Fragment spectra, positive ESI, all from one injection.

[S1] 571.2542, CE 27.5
strong (>30%): 213.128 [C15H17O+] 171.117 [C13H15+] 451.212 [C27H31O6+] 105.070 [C8H9+] 511.234 [C29H35O8+] 185.133 [C14H17+] 149.096 [C10H13O+] 183.117 [C14H15+] 157.102 [C12H13+] 119.086 [C9H11+] 273.148 171.081 [C12H11O+] 571.255 [precursor] 91.055 [C7H7+]
Ion formula C31H39O10+; adduct and structure open.

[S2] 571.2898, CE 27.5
strong (>30%): 147.081 [C10H11O+] 213.128 [C15H17O+] 171.117 [C13H15+] 405.207 [C26H29O4+] 159.081 [C11H11O+] 387.195 161.096 [C11H13O+] 423.217 [C26H31O5+] 119.086 [C9H11+] 131.049 [C9H7O+] 91.055 [C7H7+] 185.133 [C14H17+] 157.101 [C12H13+] 105.070 [C8H9+]
C32H43O9+; most likely C32H42O9 as [M+H]+. No structure assigned.

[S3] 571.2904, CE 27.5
strong (>30%): 147.080 [C10H11O+] 171.117 [C13H15+] 131.049 [C9H7O+] 119.086 [C9H11+] 157.101 [C12H13+] 163.075 [C10H11O2+] 159.081 [C11H11O+] 91.055 [C7H7+] 183.117 [C14H15+] 185.133 [C14H17+] 213.127 [C15H17O+] 105.070 [C8H9+] 83.050 [C5H7O+] 129.070 [C10H9+]
C32H43O9+; most likely C32H42O9 as [M+H]+. No structure assigned.

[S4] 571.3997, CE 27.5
strong (>30%): 481.332 107.086 [C8H11+] 363.269 [C26H35O+] 83.050 [C5H7O+] 121.101 [C9H13+] 95.086 [C7H11+] 119.086 [C9H11+] 93.070 [C7H9+] 145.101 [C11H13+] 81.071 [C6H9+] 133.101 [C10H13+] 463.321 105.070 [C8H9+] 55.055 [C4H7+]
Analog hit: Alisol F 24-acetate | CC(=O)OC(C1CC(C)C2=C3CC(O)C4C5(C)CCC(=O)C(C)(C)C5CCC4(C)C3(C)CC2O1)C(C)(C)O | [M+H-H2O]+ | delta +58.0419 | +C3H6O. That gives C35H55O6+. The link is tentative.

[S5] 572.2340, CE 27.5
strong (>30%): 120.081 [C8H10N+] 166.087 [C9H12NO2+]
medium (5-30%): 103.055 [C8H7+]
weak (<5%): 197.081 [C10H13O4+] 209.081 [C11H13O4+]
Ion formula probably C26H38NO13+.

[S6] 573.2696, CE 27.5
strong (>30%): 147.081 [C10H11O+] 119.086 [C9H11+] 159.081 [C11H11O+] 183.117 [C14H15+] 159.117 [C12H15+] 91.055 [C7H7+] 161.096 [C11H13O+] 163.076 [C10H11O2+] 157.102 [C12H13+]
medium (5-30%): 131.086 [C10H11+] 117.070 [C9H9+] 129.070 [C10H9+] 435.216 [C27H31O5+] 145.101 [C11H13+]
C31H41O10+; most likely C31H40O10 as [M+H]+. No structure assigned.

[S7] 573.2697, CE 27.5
strong (>30%): 147.081 [C10H11O+] 159.081 [C11H11O+] 163.076 [C10H11O2+] 119.086 [C9H11+] 91.055 [C7H7+] 183.117 [C14H15+] 173.096 [C12H13O+] 157.101 [C12H13+] 159.117 [C12H15+]
medium (5-30%): 131.086 [C10H11+] 129.070 [C10H9+] 117.070 [C9H9+] 169.101 [C13H13+] 161.096 [C11H13O+]
C31H41O10+; most likely C31H40O10 as [M+H]+. No structure assigned.

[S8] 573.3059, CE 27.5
strong (>30%): 83.050 [C5H7O+] 353.211 [C23H29O3+] 55.055 [C4H7+] 171.117 [C13H15+] 95.086 [C7H11+] 261.164 [C20H21+] 81.071 [C6H9+] 169.101 [C13H13+] 185.133 [C14H17+] 325.216 [C22H29O2+]
medium (5-30%): 279.174 [C20H23O+] 157.101 [C12H13+] 293.190 [C21H25O+] 93.070 [C7H9+]
Ion formula C32H45O9+; adduct and structure open.

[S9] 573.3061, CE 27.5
strong (>30%): 83.050 [C5H7O+] 171.117 [C13H15+] 55.055 [C4H7+] 185.133 [C14H17+] 353.211 [C23H29O3+] 245.154 [C16H21O2+] 81.071 [C6H9+]
medium (5-30%): 183.117 [C14H15+] 261.164 [C20H21+] 157.101 [C12H13+] 95.086 [C7H11+] 213.128 [C15H17O+] 335.200 169.102 [C13H13+]
Ion formula C32H45O9+; adduct and structure open.

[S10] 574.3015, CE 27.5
strong (>30%): 147.081 [C10H11O+] 163.075 [C10H11O2+] 171.117 [C13H15+] 557.275 [C31H41O9+] 185.133 [C14H17+] 419.221 183.117 [C14H15+] 119.086 [C9H11+] 159.081 [C11H11O+] 157.101 [C12H13+] 161.096 [C11H13O+] 245.154 [C16H21O2+] 91.055 [C7H7+]
medium (5-30%): 175.076 [C11H11O2+]
Ion formula probably C31H44NO9+.

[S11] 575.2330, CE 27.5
strong (>30%): 145.101 [C11H13+] 105.070 [C8H9+] 187.112 [C13H15O+] 233.117 [C14H17O3+] 173.096 [C12H13O+] 215.107 [C14H15O2+] 205.123 [C13H17O2+] 81.071 [C6H9+] 95.050 [C6H7O+] 125.060 [C7H9O2+] 251.127 143.070 [C7H11O3+] 97.065 [C6H9O+] 93.070 [C7H9+]
Ion formula C26H39O14+; adduct and structure open.

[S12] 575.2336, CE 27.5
strong (>30%): 145.101 [C11H13+] 215.107 [C14H15O2+] 233.117 [C14H17O3+] 205.123 [C13H17O2+] 105.070 [C8H9+] 187.112 [C13H15O+] 125.060 [C7H9O2+] 173.096 [C12H13O+] 83.050 [C5H7O+] 143.070 [C7H11O3+] 251.128 [C14H19O4+] 159.117 [C12H15+] 97.065 [C6H9O+] 121.065 [C8H9O+]
Ion formula C26H39O14+; adduct and structure open.

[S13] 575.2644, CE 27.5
strong (>30%): 105.034 [C7H5O+] 163.076 [C10H11O2+] 147.081 [C10H11O+] 417.206 [C27H29O4+] 145.065 [C10H9O+] 91.055 [C7H7+] 117.070 [C9H9+] 435.217 [C27H31O5+] 171.117 [C13H15+] 119.086 [C9H11+] 95.050 [C6H7O+] 105.070 [C8H9+] 157.101 [C12H13+] 187.112 [C13H15O+]
Ion formula probably C34H39O8+.

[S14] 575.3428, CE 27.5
strong (>30%): 81.071 [C6H9+] 95.086 [C7H11+] 109.102 [C8H13+] 107.086 [C8H11+] 69.071 [C5H9+] 123.117 [C9H15+] 93.071 [C7H9+] 85.029 [C4H5O2+] 67.055 [C5H7+] 121.102 [C9H13+]
medium (5-30%): 105.070 [C8H9+] 119.086 [C9H11+] 135.117 [C10H15+] 55.055 [C4H7+]
Ion formula C29H51O11+; adduct and structure open. Class: Prenol lipids.

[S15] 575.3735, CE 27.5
strong (>30%): 105.034 [C7H5O+] 107.086 [C8H11+] 119.086 [C9H11+] 121.101 [C9H13+] 95.086 [C7H11+] 105.070 [C8H9+] 93.070 [C7H9+] 145.102 [C11H13+] 81.071 [C6H9+] 363.269 [C26H35O+] 133.101 [C10H13+] 91.055 [C7H7+] 135.117 [C10H15+] 173.133 [C13H17+]
Ion formula probably C37H51O5+.

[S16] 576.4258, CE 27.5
strong (>30%): 399.289 [C26H39O3+] 81.071 [C6H9+] 381.279
medium (5-30%): 119.086 [C9H11+] 109.065 [C7H9O+] 95.086 [C7H11+] 107.086 [C8H11+] 133.101 [C10H13+] 93.070 [C7H9+] 121.102 [C9H13+] 159.117 [C12H15+] 79.055 [C6H7+] 105.070 [C8H9+] 109.102 [C8H13+]
Ion formula C34H58NO6+; adduct and structure open.

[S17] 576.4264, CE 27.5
strong (>30%): 399.290 [C26H39O3+] 81.071 [C6H9+]
medium (5-30%): 381.279 109.065 [C7H9O+] 107.086 [C8H11+] 119.086 [C9H11+] 95.086 [C7H11+] 79.055 [C6H7+] 105.070 [C8H9+] 133.101 [C10H13+] 91.055 [C7H7+] 93.070 [C7H9+] 159.117 [C12H15+] 121.101 [C9H13+]
Ion formula C34H58NO6+; adduct and structure open.

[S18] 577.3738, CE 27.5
strong (>30%): 81.071 [C6H9+] 67.055 [C5H7+] 93.071 [C7H9+] 95.086 [C7H11+] 559.359 105.070 [C8H9+] 79.055 [C6H7+] 91.055 [C7H7+] 107.086 [C8H11+] 541.351 55.055 [C4H7+] 119.086 [C9H11+] 109.102 [C8H13+] 133.102 [C10H13+]
Ion formula C33H53O8+; adduct and structure open.

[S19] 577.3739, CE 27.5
strong (>30%): 67.055 [C5H7+] 81.071 [C6H9+] 93.071 [C7H9+] 559.362 91.055 [C7H7+] 95.086 [C7H11+] 541.352 [C33H49O6+] 79.055 [C6H7+] 55.055 [C4H7+] 105.070 [C8H9+] 109.102 [C8H13+] 107.086 [C8H11+] 133.101 [C10H13+] 577.371 [precursor]
Ion formula C33H53O8+; adduct and structure open.

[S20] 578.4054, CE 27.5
strong (>30%): 335.258 [C21H35O3+] 543.369 [C33H51O6+] 227.128 [C12H19O4+] 93.070 [C7H9+] 67.055 [C5H7+] 95.086 [C7H11+] 81.071 [C6H9+] 283.154 [C15H23O5+] 163.112 [C11H15O+] 79.055 [C6H7+]
medium (5-30%): 135.117 [C10H15+] 107.086 [C8H11+] 145.101 [C11H13+] 91.055 [C7H7+]
C33H56NO7+; most likely C33H52O7 as [M+NH4]+. No structure assigned.

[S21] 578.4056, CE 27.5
strong (>30%): 335.258 [C21H35O3+] 227.128 [C12H19O4+] 283.154 [C15H23O5+] 543.369 [C33H51O6+] 163.112 [C11H15O+] 93.071 [C7H9+] 95.086 [C7H11+] 135.117 [C10H15+] 81.071 [C6H9+] 67.055 [C5H7+] 79.055 [C6H7+] 107.086 [C8H11+]
medium (5-30%): 145.101 [C11H13+] 121.102 [C9H13+]
C33H56NO7+; most likely C33H52O7 as [M+NH4]+. No structure assigned.

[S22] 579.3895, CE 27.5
strong (>30%): 67.055 [C5H7+] 81.071 [C6H9+] 79.055 [C6H7+] 93.070 [C7H9+] 95.086 [C7H11+] 561.378 91.055 [C7H7+] 109.102 [C8H13+] 121.102 [C9H13+] 107.086 [C8H11+] 55.055 [C4H7+] 119.086 [C9H11+] 105.070 [C8H9+] 131.086 [C10H11+]
Ion formula C33H55O8+; adduct and structure open.

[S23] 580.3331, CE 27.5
strong (>30%): 580.333 [precursor] 60.045 [C2H6NO+] 332.280 [C18H38NO4+]
medium (5-30%): 85.029 [C4H5O2+] 314.269 [C18H36NO3+] 127.039 [C6H7O3+] 69.034 [C4H5O+] 81.071 [C6H9+] 67.055 [C5H7+] 81.034 [C5H5O+] 95.086 [C7H11+] 296.259 [C18H34NO2+] 109.029 [C6H5O2+] 536.344 [C26H50NO10+]
C27H50NO12+; most likely C27H49NO12 as [M+H]+. No structure assigned.

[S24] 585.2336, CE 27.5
strong (>30%): 105.070 [C8H9+] 119.086 [C9H11+] 161.060 [C10H9O2+] 131.049 [C9H7O+] 199.112 [C14H15O+] 83.050 [C5H7O+] 143.086 [C11H11+] 197.097 [C14H13O+] 171.117 [C13H15+] 157.102 [C12H13+] 91.055 [C7H7+] 133.065 [C9H9O+] 169.102 [C13H13+] 183.117 [C14H15+]
Ion formula C31H37O11+; adduct and structure open.

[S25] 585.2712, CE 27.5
strong (>30%): 567.261 [C33H35N4O5+]
medium (5-30%): 549.251 [C33H33N4O4+] 493.223 [C30H29N4O3+] 585.273 [precursor] 434.207 [C25H28N3O4+] 541.283 [C32H37N4O4+]
weak (<5%): 491.248 225.139 [C15H17N2+]
C33H37N4O6+; most likely C33H36N4O6 as [M+H]+. No structure assigned. Class: Tetrapyrroles and derivatives.

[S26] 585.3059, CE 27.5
strong (>30%): 585.309 [precursor] 83.050 [C5H7O+] 177.091 [C11H13O2+] 55.055 [C4H7+] 171.117 [C13H15+] 157.102 [C12H13+]
medium (5-30%): 117.070 [C9H9+] 105.070 [C8H9+] 91.055 [C7H7+] 119.086 [C9H11+] 183.117 [C14H15+] 193.087 [C11H13O3+] 213.127 [C15H17O+] 159.117 [C12H15+]
Ion formula C33H45O9+; adduct and structure open.

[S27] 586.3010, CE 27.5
strong (>30%): 126.055 [C6H8NO2+] 402.244 [C27H32NO2+] 508.270 [C30H38NO6+] 586.301 [precursor] 98.061 [C5H8NO+] 430.238 275.180 [C21H23+] 221.133 [C17H17+] 568.291 [C32H42NO8+]
medium (5-30%): 448.249 [C28H34NO4+] 420.255 [C27H34NO3+] 169.101 [C13H13+] 490.259 [C30H36NO5+] 105.071 [C8H9+]
Ion formula probably C32H44NO9+.

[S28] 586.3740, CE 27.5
strong (>30%): 586.374 [precursor]
medium (5-30%): 83.050 [C5H7O+] 58.066 [C3H8N+] 157.101 [C12H13+] 119.086 [C9H11+] 107.086 [C8H11+] 133.101 [C10H13+] 145.101 [C11H13+]
weak (<5%): 100.076 [C5H10NO+] 171.117 [C13H15+] 105.070 [C8H9+] 449.305 [C30H41O3+] 309.221 [C22H29O+] 55.055 [C4H7+]
Ion formula C34H52NO7+; adduct and structure open.

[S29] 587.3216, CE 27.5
strong (>30%): 183.117 [C14H15+] 131.049 [C9H7O+] 171.117 [C13H15+] 391.228 [C26H31O3+] 169.101 [C13H13+] 157.101 [C12H13+] 145.101 [C11H13+] 83.050 [C5H7O+] 105.070 [C8H9+] 409.239 [C26H33O4+] 185.133 [C14H17+] 91.055 [C7H7+] 119.086 [C9H11+] 55.055 [C4H7+]
Ion formula C33H47O9+; adduct and structure open.

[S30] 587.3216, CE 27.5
strong (>30%): 183.117 [C14H15+] 171.117 [C13H15+] 83.050 [C5H7O+] 169.101 [C13H13+] 157.101 [C12H13+] 213.128 [C15H17O+] 105.070 [C8H9+] 185.133 [C14H17+] 119.086 [C9H11+] 391.228 [C26H31O3+] 131.049 [C9H7O+] 145.101 [C11H13+] 195.117 [C15H15+] 143.086 [C11H11+]
Ion formula C33H47O9+; adduct and structure open.

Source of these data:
Study organism: Melia azedarach
Acquired on: Q Exactive
Project: Reference metabolome of Melia azedarach, several tissues, redundant spectra removed
